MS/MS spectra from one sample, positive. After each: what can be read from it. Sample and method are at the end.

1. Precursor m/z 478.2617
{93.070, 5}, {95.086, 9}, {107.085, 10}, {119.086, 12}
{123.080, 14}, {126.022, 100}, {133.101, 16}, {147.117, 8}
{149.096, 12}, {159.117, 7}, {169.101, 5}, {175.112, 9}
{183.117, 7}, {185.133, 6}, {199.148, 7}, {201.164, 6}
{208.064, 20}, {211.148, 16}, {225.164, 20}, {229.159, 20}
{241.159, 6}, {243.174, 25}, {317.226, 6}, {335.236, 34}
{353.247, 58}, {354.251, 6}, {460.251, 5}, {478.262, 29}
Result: Composition C26H40NO5S+; not identified further. Likely class: Steroids and steroid derivatives. Confidence 0.99. Eluted at 204 s.
Fragment ions: 478.262 C26H40NO5S+ (precursor) | 460.251 C26H38NO4S+ (H2O lost) | 353.247 C24H33O2+ | 335.236 C24H31O+ | 317.226 C24H29+ | 243.174 C17H23O+ | 241.159 C17H21O+ | 229.159 C16H21O+ | 225.164 C17H21+ | 211.148 C16H19+ | 208.064 C7H14NO4S+ | 201.164 C15H21+ | 199.148 C15H19+ | 185.133 C14H17+ | 183.117 C14H15+ | 175.112 C12H15O+ | 169.101 C13H13+ | 159.117 C12H15+ | 149.096 C10H13O+ | 147.117 C11H15+ | 133.101 C10H13+ | 126.022 C2H8NO3S+ | 123.080 C8H11O+ | 119.086 C9H11+ | 107.085 C8H11+ | 95.086 C7H11+ | 93.070 C7H9+

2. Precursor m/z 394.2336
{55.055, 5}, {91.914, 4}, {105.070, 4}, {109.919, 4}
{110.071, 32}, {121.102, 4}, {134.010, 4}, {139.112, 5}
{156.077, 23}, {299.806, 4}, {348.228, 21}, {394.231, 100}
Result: Composition C20H32N3O5+; not identified further. Likely class: Carboxylic acids and derivatives. Confidence 0.94. Eluted at 210 s.
Fragment ions: 394.231 C20H32N3O5+ (precursor) | 348.228 C19H30N3O3+ (CH2O2 lost) | 156.077 C6H10N3O2+ | 139.112 C9H15O+ | 121.102 C9H13+ | 110.071 C5H8N3+ | 105.070 C8H9+ | 55.055 C4H7+

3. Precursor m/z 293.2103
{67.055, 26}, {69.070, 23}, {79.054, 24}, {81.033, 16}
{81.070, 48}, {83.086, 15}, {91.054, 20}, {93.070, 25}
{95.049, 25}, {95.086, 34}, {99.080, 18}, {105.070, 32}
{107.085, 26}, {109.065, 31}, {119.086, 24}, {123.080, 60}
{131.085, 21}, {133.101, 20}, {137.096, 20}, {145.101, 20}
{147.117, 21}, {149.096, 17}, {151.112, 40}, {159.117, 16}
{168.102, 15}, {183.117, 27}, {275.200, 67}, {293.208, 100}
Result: No annotation. Eluted at 214 s.

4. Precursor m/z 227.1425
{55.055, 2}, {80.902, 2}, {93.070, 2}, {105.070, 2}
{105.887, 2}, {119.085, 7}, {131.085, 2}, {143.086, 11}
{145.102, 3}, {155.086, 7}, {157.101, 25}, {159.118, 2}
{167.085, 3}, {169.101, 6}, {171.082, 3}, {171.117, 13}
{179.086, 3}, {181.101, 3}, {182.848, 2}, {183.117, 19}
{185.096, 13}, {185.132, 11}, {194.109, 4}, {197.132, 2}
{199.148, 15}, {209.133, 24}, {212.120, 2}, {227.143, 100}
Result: Composition C16H19O+; not identified further. Confidence 1.00. Eluted at 214 s.
Fragment ions: 227.143 C16H19O+ (precursor) | 209.133 C16H17+ (H2O lost) | 199.148 C15H19+ (CO lost) | 197.132 C15H17+ (CH2O lost) | 194.109 C15H14+• | 185.132 C14H17+ (C2H2O lost) | 185.096 C13H13O+ (C3H6 lost) | 183.117 C14H15+ (C2H4O lost) | 181.101 C14H13+ (C2H6O lost) | 179.086 C14H11+ (C2H8O lost) | 171.117 C13H15+ (C3H4O lost) | 169.101 C13H13+ (C3H6O lost) | 167.085 C13H11+ (C3H8O lost) | 159.118 C12H15+ (C4H4O lost) | 157.101 C12H13+ (C4H6O lost) | 155.086 C12H11+ (C4H8O lost) | 145.102 C11H13+ (C5H6O lost) | 143.086 C11H11+ (C5H8O lost) | 131.085 C10H11+ (C6H8O lost) | 119.085 C9H11+ | 105.070 C8H9+ | 93.070 C7H9+ | 55.055 C4H7+

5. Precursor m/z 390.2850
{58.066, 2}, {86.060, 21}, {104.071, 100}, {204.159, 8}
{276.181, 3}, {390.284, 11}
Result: Best ion formula, uncertain: C20H40NO6+. This ion alone may not settle the call. Confidence 0.53. Eluted at 220 s.
Fragment ions: 390.284 C20H40NO6+ (precursor) | 204.159 C10H22NO3+

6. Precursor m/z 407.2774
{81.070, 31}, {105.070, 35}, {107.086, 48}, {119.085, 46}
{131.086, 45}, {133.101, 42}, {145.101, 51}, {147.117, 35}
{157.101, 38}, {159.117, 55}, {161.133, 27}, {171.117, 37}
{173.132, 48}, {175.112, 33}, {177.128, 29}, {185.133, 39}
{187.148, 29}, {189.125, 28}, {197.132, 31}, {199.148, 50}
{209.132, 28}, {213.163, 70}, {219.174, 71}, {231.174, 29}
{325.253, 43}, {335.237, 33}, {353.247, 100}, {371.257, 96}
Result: Likely formula C24H38O5 ([M+H]+, ion C24H39O5+). Likely class: Steroids and steroid derivatives. Confidence 0.81. Eluted at 250 s.
Fragment ions: 371.257 C24H35O3+ (2 H2O lost) | 353.247 C24H33O2+ (3 H2O lost) | 335.237 C24H31O+ (H8O4 lost) | 325.253 C23H33O+ (CH6O4 lost) | 231.174 C16H23O+ | 219.174 C15H23O+ | 213.163 C16H21+ | 209.132 C16H17+ | 199.148 C15H19+ | 197.132 C15H17+ | 187.148 C14H19+ | 185.133 C14H17+ | 177.128 C12H17O+ | 175.112 C12H15O+ | 173.132 C13H17+ | 171.117 C13H15+ | 161.133 C12H17+ | 159.117 C12H15+ | 157.101 C12H13+ | 147.117 C11H15+ | 145.101 C11H13+ | 133.101 C10H13+ | 131.086 C10H11+ | 119.085 C9H11+ | 107.086 C8H11+ | 105.070 C8H9+ | 81.070 C6H9+

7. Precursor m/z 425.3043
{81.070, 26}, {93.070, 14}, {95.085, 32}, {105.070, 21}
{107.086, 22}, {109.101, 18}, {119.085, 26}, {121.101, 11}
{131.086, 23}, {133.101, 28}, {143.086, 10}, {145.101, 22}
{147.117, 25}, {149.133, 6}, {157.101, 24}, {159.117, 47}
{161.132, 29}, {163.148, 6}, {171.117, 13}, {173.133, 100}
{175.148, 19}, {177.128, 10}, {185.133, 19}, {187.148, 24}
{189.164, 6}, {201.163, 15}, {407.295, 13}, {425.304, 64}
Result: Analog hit: 9-acetyl-17-hydroxy-10,14-dimethyl-20-oxahexacyclo[11.9.0.0<2,10>.0<4,9>.0<14, 19>.0<19,21>]docosane | CC(=O)C12CCCCC1CC1C3CC4OC45CC(O)CCC5(C)C3CCC12C | [M+H-H2O]+ | delta +56.0262 | +C3H4O. (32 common, 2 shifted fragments) That gives C28H41O3+. The formula is firmer than the structure. Eluted at 250 s.
Fragment ions: 425.304 C28H41O3+ (precursor) | 407.295 C28H39O2+ (H2O lost) | 201.163 C15H21+ | 187.148 C14H19+ | 185.133 C14H17+ | 177.128 C12H17O+ | 175.148 C13H19+ | 173.133 C13H17+ | 171.117 C13H15+ | 161.132 C12H17+ | 159.117 C12H15+ | 157.101 C12H13+ | 149.133 C11H17+ | 147.117 C11H15+ | 145.101 C11H13+ | 143.086 C11H11+ | 133.101 C10H13+ | 131.086 C10H11+ | 121.101 C9H13+ | 119.085 C9H11+ | 109.101 C8H13+ | 107.086 C8H11+ | 105.070 C8H9+ | 95.085 C7H11+ | 93.070 C7H9+ | 81.070 C6H9+

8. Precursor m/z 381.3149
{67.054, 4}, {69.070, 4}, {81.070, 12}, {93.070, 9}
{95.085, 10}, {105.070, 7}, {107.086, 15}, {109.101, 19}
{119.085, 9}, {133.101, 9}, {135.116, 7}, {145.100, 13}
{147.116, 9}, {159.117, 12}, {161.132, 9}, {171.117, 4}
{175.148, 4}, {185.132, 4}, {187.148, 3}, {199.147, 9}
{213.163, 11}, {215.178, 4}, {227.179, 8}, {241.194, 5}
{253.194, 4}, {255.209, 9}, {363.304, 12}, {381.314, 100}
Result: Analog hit: 22R-hydroxycholesterol (LMST01010086) | CC(C)CCC(O)C(C)C1CCC2C3CC=C4CC(O)CCC4(C)C3CCC12C | [M+H-H2O]+ | delta -4.0313 | -H4. 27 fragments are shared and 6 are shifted. Ion formula C27H41O+. The formula is firmer than the structure. Eluted at 265 s.
Fragment ions: 381.314 C27H41O+ (precursor) | 363.304 C27H39+ (H2O lost) | 253.194 C19H25+ | 241.194 C18H25+ | 227.179 C17H23+ | 215.178 C16H23+ | 213.163 C16H21+ | 199.147 C15H19+ | 187.148 C14H19+ | 185.132 C14H17+ | 175.148 C13H19+ | 171.117 C13H15+ | 161.132 C12H17+ | 159.117 C12H15+ | 147.116 C11H15+ | 145.100 C11H13+ | 135.116 C10H15+ | 133.101 C10H13+ | 119.085 C9H11+ | 109.101 C8H13+ | 107.086 C8H11+ | 105.070 C8H9+ | 95.085 C7H11+ | 93.070 C7H9+ | 81.070 C6H9+ | 69.070 C5H9+ | 67.054 C5H7+

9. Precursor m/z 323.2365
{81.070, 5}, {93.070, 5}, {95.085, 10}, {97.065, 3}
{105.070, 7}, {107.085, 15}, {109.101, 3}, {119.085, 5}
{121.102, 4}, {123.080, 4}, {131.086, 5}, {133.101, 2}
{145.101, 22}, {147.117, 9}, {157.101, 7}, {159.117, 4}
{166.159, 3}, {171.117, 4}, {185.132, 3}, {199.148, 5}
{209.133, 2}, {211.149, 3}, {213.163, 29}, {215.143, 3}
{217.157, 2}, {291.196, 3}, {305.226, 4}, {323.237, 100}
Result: Composition C23H31O+; not identified further. Confidence 0.97. Eluted at 265 s.
Fragment ions: 323.237 C23H31O+ (precursor) | 305.226 C23H29+ (H2O lost) | 215.143 C15H19O+ | 213.163 C16H21+ | 209.133 C16H17+ | 199.148 C15H19+ | 185.132 C14H17+ | 171.117 C13H15+ | 159.117 C12H15+ | 157.101 C12H13+ | 147.117 C11H15+ | 145.101 C11H13+ | 133.101 C10H13+ | 131.086 C10H11+ | 123.080 C8H11O+ | 121.102 C9H13+ | 119.085 C9H11+ | 109.101 C8H13+ | 107.085 C8H11+ | 105.070 C8H9+ | 97.065 C6H9O+ | 95.085 C7H11+ | 93.070 C7H9+ | 81.070 C6H9+

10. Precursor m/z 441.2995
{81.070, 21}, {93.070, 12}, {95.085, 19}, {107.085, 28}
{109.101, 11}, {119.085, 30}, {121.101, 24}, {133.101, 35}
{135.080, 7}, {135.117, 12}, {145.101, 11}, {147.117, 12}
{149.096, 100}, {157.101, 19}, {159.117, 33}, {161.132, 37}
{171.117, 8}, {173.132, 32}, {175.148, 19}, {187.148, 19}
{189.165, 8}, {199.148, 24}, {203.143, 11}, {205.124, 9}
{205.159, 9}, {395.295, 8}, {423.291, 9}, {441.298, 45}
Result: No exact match. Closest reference: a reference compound, CC1(C(=O)O)CCC2(C)CCC3(C)C(=C2C1)CC(=O)C1C2(C)CCC(=O)C(C)(C)C2CCC13C ([M+H]+ 469.3312), shifted by -28.0313 (-C2H4). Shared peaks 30, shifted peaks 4. Ion C28H41O4+, neutral C28H40O4. The formula is firmer than the structure. Eluted at 272 s.
Fragment ions: 441.298 C28H41O4+ (precursor) | 423.291 C28H39O3+ (H2O lost) | 395.295 C27H39O2+ (CH2O2 lost) | 199.148 C15H19+ | 187.148 C14H19+ | 175.148 C13H19+ | 173.132 C13H17+ | 171.117 C13H15+ | 161.132 C12H17+ | 159.117 C12H15+ | 157.101 C12H13+ | 149.096 C10H13O+ | 147.117 C11H15+ | 145.101 C11H13+ | 135.117 C10H15+ | 135.080 C9H11O+ | 133.101 C10H13+ | 121.101 C9H13+ | 119.085 C9H11+ | 109.101 C8H13+ | 107.085 C8H11+ | 95.085 C7H11+ | 93.070 C7H9+ | 81.070 C6H9+

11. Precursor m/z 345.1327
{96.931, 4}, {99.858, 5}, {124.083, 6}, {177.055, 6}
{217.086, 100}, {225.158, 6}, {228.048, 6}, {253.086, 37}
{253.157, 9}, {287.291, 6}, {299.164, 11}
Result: Composition C19H21O6+; not identified further. Confidence 0.95. Eluted at 276 s.
Fragment ions: 253.086 C16H13O3+ (C3H8O3 lost) | 217.086 C13H13O3+ | 177.055 C10H9O3+

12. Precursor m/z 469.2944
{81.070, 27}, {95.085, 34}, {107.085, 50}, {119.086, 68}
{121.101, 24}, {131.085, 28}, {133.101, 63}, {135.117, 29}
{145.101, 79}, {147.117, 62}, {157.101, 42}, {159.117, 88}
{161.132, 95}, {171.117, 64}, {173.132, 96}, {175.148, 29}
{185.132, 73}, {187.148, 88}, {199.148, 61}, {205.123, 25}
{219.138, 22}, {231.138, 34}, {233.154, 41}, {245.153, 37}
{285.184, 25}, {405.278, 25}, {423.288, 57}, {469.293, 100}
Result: Composition C29H41O5+; not identified further. Confidence 0.99. Eluted at 285 s.
Fragment ions: 469.293 C29H41O5+ (precursor) | 423.288 C28H39O3+ (CH2O2 lost) | 405.278 C28H37O2+ (CH2O2 + H2O lost) | 285.184 C19H25O2+ | 245.153 C16H21O2+ | 233.154 C15H21O2+ | 231.138 C15H19O2+ | 219.138 C14H19O2+ | 205.123 C13H17O2+ | 199.148 C15H19+ | 187.148 C14H19+ | 185.132 C14H17+ | 175.148 C13H19+ | 173.132 C13H17+ | 171.117 C13H15+ | 161.132 C12H17+ | 159.117 C12H15+ | 157.101 C12H13+ | 147.117 C11H15+ | 145.101 C11H13+ | 135.117 C10H15+ | 133.101 C10H13+ | 131.085 C10H11+ | 121.101 C9H13+ | 119.086 C9H11+ | 107.085 C8H11+ | 95.085 C7H11+ | 81.070 C6H9+

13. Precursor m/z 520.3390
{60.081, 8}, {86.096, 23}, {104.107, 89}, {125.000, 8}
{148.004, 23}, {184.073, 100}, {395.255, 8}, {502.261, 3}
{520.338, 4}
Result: lysophosphatidylcholine; LPC 18:2; C26H50NO7P; [M+H]+. Eluted at 361 s.
Fragment ions: 520.338 C26H51NO7P+ (precursor) | 395.255 C19H40O6P+ | 184.073 C5H15NO4P+ | 125.000 C2H6O4P+ | 104.107 C5H14NO+ | 86.096 C5H12N+ | 60.081 C3H10N+

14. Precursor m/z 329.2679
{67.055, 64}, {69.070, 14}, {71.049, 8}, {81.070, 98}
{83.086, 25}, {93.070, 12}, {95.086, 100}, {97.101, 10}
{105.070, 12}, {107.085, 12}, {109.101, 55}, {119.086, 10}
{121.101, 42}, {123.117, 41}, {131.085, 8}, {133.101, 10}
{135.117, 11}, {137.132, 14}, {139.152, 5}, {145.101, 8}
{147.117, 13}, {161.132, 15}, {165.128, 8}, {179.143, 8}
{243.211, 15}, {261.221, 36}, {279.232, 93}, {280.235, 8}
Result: Likely formula C19H36O4 ([M+H]+, ion C19H37O4+). Confidence 0.85. Eluted at 374 s.
Fragment ions: 279.232 C18H31O2+ (CH6O2 lost) | 261.221 C18H29O+ (CH8O3 lost) | 243.211 C18H27+ (CH10O4 lost) | 179.143 C12H19O+ | 165.128 C11H17O+ | 161.132 C12H17+ | 147.117 C11H15+ | 145.101 C11H13+ | 137.132 C10H17+ | 135.117 C10H15+ | 133.101 C10H13+ | 131.085 C10H11+ | 123.117 C9H15+ | 121.101 C9H13+ | 119.086 C9H11+ | 109.101 C8H13+ | 107.085 C8H11+ | 105.070 C8H9+ | 97.101 C7H13+ | 95.086 C7H11+ | 93.070 C7H9+ | 83.086 C6H11+ | 81.070 C6H9+ | 71.049 C4H7O+ | 69.070 C5H9+ | 67.055 C5H7+

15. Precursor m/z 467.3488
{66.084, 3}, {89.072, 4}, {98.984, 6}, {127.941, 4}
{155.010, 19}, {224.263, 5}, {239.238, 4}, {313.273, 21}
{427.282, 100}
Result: Unassigned. Eluted at 383 s.

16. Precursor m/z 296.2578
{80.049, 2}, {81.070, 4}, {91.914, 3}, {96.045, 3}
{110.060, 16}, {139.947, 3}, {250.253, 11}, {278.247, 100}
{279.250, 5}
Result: Likely formula C18H33NO2 ([M+H]+, ion C18H34NO2+). Confidence 0.83. Eluted at 402 s.
Fragment ions: 278.247 C18H32NO+ (H2O lost) | 250.253 C17H32N+ (CH2O2 lost) | 110.060 C6H8NO+ | 81.070 C6H9+

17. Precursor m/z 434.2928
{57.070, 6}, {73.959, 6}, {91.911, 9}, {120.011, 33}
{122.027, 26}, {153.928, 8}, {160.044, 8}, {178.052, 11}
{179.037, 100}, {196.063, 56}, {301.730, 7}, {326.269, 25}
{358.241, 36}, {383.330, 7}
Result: Likely formula C22H43NO5S ([M+H]+, ion C22H44NO5S+). Likely class: Carboxylic acids and derivatives. Confidence 0.94. Eluted at 406 s.
Fragment ions: 358.241 C19H36NO3S+ (C3H8O2 lost) | 326.269 C19H36NO3+ | 196.063 C6H14NO4S+ | 179.037 C6H11O4S+ | 178.052 C6H12NO3S+ | 122.027 C3H8NO2S+ | 120.011 C3H6NO2S+ | 57.070 C4H9+
Candidates for C22H43NO5S [M+H]+, with the chance of each: CCCCCCCCCCCCCCCC(=O)NC(CSCC(O)CO)C(=O)O: 0.50 | CCCCCCCCCCCCCCCC(=O)NC(CSC(CO)CO)C(=O)O: 0.09 | none of these: 0.41

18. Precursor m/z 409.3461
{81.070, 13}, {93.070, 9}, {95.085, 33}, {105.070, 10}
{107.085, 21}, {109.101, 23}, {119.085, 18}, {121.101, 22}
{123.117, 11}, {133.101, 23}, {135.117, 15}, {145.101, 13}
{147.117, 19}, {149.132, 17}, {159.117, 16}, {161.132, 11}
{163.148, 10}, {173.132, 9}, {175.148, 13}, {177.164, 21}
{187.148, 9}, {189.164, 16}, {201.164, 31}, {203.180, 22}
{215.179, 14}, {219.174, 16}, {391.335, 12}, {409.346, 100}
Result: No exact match. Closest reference: 3-Hydroxy-11-ursen-28,13-olide, CC1CCC23CCC4(C)C5(C)CCC6C(C)(C)C(O)CCC6(C)C5C=CC4(OC2=O)C3C1C ([M+H-H2O]+ 437.3414), shifted by -27.9949 (-CO). 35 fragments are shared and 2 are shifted. That gives C29H45O+. The scaffold is a hypothesis. Eluted at 419 s.
Fragment ions: 409.346 C29H45O+ (precursor) | 391.335 C29H43+ (H2O lost) | 219.174 C15H23O+ | 215.179 C16H23+ | 203.180 C15H23+ | 201.164 C15H21+ | 189.164 C14H21+ | 187.148 C14H19+ | 177.164 C13H21+ | 175.148 C13H19+ | 173.132 C13H17+ | 163.148 C12H19+ | 161.132 C12H17+ | 159.117 C12H15+ | 149.132 C11H17+ | 147.117 C11H15+ | 145.101 C11H13+ | 135.117 C10H15+ | 133.101 C10H13+ | 123.117 C9H15+ | 121.101 C9H13+ | 119.085 C9H11+ | 109.101 C8H13+ | 107.085 C8H11+ | 105.070 C8H9+ | 95.085 C7H11+ | 93.070 C7H9+ | 81.070 C6H9+

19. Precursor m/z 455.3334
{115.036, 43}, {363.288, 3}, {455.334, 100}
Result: Likely formula C24H48O6 ([M+Na]+, ion C24H48NaO6+). Likely class: Fatty Acyls. Confidence 1.00. Eluted at 419 s.
Fragment ions: 455.334 C24H48NaO6+ (precursor) | 115.036 C3H8NaO3+

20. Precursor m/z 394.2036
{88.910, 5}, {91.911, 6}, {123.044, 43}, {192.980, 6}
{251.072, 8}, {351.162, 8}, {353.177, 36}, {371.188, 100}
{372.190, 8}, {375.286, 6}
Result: Unassigned. Eluted at 431 s.

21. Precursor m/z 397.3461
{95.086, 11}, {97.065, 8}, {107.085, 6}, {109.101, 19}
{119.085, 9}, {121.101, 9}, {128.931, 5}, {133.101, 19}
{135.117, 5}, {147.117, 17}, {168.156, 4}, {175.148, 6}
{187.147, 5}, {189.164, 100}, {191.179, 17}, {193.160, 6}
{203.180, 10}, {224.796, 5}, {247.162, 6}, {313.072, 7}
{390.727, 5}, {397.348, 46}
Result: Composition C28H45O+; not identified further. Confidence 0.97. Eluted at 450 s.
Fragment ions: 397.348 C28H45O+ (precursor) | 203.180 C15H23+ | 193.160 C13H21O+ | 191.179 C14H23+ | 189.164 C14H21+ | 187.147 C14H19+ | 175.148 C13H19+ | 147.117 C11H15+ | 135.117 C10H15+ | 133.101 C10H13+ | 121.101 C9H13+ | 119.085 C9H11+ | 109.101 C8H13+ | 107.085 C8H11+ | 97.065 C6H9O+ | 95.086 C7H11+

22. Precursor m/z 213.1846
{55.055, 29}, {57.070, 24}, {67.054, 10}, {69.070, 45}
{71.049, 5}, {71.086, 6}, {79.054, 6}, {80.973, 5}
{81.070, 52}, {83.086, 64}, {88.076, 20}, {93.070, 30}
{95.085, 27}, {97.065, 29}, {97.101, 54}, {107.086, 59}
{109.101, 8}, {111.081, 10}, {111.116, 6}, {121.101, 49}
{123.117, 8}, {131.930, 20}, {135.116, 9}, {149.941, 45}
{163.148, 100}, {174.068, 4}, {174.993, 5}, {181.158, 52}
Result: Composition C13H25O2+; not identified further. Confidence 1.00. Eluted at 479 s.
Fragment ions: 181.158 C12H21O+ (CH4O lost) | 163.148 C12H19+ (CH6O2 lost) | 135.116 C10H15+ (C3H10O2 lost) | 123.117 C9H15+ (C4H10O2 lost) | 111.116 C8H15+ | 111.081 C7H11O+ | 109.101 C8H13+ | 107.086 C8H11+ | 97.101 C7H13+ | 97.065 C6H9O+ | 95.085 C7H11+ | 93.070 C7H9+ | 83.086 C6H11+ | 81.070 C6H9+ | 79.054 C6H7+ | 71.086 C5H11+ | 71.049 C4H7O+ | 69.070 C5H9+ | 67.054 C5H7+ | 57.070 C4H9+ | 55.055 C4H7+
Candidates for C13H26O3 [M+H-H2O]+, with the chance of each: methyl 5-hydroxydodecanoate, CCCCCCCC(O)CCCC(=O)OC: 0.07 | methyl 10-hydroxydodecanoate, CCC(O)CCCCCCCCC(=O)OC: 0.05 | methyl 4-hydroxydodecanoate, CCCCCCCCC(O)CCC(=O)OC: 0.03 | none of these: 0.85

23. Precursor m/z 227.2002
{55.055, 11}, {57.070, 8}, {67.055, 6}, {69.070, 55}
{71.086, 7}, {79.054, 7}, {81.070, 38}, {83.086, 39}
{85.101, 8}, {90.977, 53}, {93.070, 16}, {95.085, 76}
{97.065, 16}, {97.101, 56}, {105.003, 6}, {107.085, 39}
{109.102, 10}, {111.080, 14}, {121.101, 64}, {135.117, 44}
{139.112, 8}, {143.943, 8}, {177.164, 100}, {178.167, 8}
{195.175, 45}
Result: Composition C14H27O2+; not identified further. Likely class: Fatty Acyls. Confidence 1.00. Eluted at 479 s.
Fragment ions: 195.175 C13H23O+ (CH4O lost) | 177.164 C13H21+ (CH6O2 lost) | 139.112 C9H15O+ (C5H12O lost) | 121.101 C9H13+ | 111.080 C7H11O+ | 109.102 C8H13+ | 107.085 C8H11+ | 97.101 C7H13+ | 97.065 C6H9O+ | 95.085 C7H11+ | 93.070 C7H9+ | 85.101 C6H13+ | 83.086 C6H11+ | 81.070 C6H9+ | 79.054 C6H7+ | 71.086 C5H11+ | 69.070 C5H9+ | 67.055 C5H7+ | 57.070 C4H9+ | 55.055 C4H7+

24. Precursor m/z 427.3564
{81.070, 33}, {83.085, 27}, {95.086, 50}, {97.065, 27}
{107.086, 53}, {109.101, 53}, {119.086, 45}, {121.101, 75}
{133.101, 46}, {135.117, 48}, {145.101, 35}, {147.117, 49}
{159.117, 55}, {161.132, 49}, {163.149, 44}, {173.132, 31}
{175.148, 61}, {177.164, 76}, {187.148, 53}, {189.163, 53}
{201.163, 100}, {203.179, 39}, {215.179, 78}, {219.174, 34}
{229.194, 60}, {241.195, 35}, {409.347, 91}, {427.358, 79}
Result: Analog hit: Maslinic acid | CC1(C)CCC2(C(=O)O)CCC3(C)C(=CCC4C5(C)CC(O)C(O)C(C)(C)C5CCC43C)C2C1 | [M+H-H2O]+ | delta -27.9949 | -CO. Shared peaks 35, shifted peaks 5. Ion formula C29H47O2+. The scaffold is a hypothesis. Eluted at 482 s.
Fragment ions: 427.358 C29H47O2+ (precursor) | 409.347 C29H45O+ (H2O lost) | 241.195 C18H25+ | 229.194 C17H25+ | 215.179 C16H23+ | 203.179 C15H23+ | 201.163 C15H21+ | 189.163 C14H21+ | 187.148 C14H19+ | 175.148 C13H19+ | 173.132 C13H17+ | 163.149 C12H19+ | 161.132 C12H17+ | 159.117 C12H15+ | 147.117 C11H15+ | 145.101 C11H13+ | 135.117 C10H15+ | 133.101 C10H13+ | 121.101 C9H13+ | 119.086 C9H11+ | 109.101 C8H13+ | 107.086 C8H11+ | 95.086 C7H11+ | 81.070 C6H9+

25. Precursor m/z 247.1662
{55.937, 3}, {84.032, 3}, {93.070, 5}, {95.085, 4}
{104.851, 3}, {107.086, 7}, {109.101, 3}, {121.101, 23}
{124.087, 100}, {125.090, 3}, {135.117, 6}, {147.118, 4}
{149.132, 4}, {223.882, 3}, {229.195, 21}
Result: Composition C12H19N6+; not identified further. Confidence 0.98. Eluted at 482 s.
Fragment ions: 124.087 C6H10N3+ | 107.086 C8H11+ | 93.070 C7H9+

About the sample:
Organism: Mus musculus
Acquired on: Q Exactive
Study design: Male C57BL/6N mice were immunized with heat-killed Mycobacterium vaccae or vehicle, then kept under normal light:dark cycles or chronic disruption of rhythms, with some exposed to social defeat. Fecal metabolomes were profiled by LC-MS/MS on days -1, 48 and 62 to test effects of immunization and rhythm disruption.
Setting: chronic disruption of rhythms
Social defeat: SHC
Strain: C57BL/6N
Material: feces
Latitude and longitude as deposited: 40.10 N, 107.25 W
Time: day 48
Treatment: vehicle (borate-buffered saline)
Method: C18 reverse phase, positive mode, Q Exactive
Title: ONR Primary - Stool
Tags: GNPS, stool, sleep, metabolomics
